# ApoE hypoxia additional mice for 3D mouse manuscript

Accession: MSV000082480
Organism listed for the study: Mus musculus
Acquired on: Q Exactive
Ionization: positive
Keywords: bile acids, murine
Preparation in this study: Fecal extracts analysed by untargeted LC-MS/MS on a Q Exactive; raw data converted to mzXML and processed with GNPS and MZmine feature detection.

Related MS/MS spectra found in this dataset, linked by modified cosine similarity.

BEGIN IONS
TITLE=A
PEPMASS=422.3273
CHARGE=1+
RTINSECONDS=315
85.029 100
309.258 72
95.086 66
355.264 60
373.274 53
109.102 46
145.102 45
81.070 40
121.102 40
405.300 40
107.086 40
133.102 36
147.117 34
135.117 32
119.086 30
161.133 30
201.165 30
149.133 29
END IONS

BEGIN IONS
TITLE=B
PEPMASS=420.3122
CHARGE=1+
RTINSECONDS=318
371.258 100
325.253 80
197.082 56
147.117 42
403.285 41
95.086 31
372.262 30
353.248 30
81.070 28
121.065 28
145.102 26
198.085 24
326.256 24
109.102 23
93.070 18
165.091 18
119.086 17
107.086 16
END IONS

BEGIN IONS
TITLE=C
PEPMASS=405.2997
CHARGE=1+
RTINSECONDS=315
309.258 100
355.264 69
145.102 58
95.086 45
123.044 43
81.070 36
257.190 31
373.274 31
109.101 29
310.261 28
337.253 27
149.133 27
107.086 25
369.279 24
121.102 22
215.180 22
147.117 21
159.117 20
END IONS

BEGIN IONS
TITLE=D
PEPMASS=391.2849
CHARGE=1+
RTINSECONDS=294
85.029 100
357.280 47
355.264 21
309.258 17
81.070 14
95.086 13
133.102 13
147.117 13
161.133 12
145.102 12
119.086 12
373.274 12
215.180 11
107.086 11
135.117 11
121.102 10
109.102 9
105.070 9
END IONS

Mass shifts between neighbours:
A vs C: delta m/z 17.028, +H3N
A vs D: delta m/z 31.042, +CH5N
A vs B: delta m/z 2.015, +H2

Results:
C: Tentative: methyl (3alpha)-3-hydroxy-12-oxocholan-24-oate (C25H40O4, [M+H]+), COC(=O)CCC(C)C1CCC2C3CCC4CC(O)CCC4(C)C3CC(=O)C12C, or a close isomer. (Lipids and lipid-like molecules > Steroids and steroid derivatives)
A: Ion formula C25H44NO4+; adduct and structure open.
D: Best ion formula, uncertain: C24H39O4+. (p = 0.54)
B: C25H42NO4+; most likely C25H38O4 as [M+NH4]+. No structure assigned. Class: Steroids and steroid derivatives. (p = 0.94)
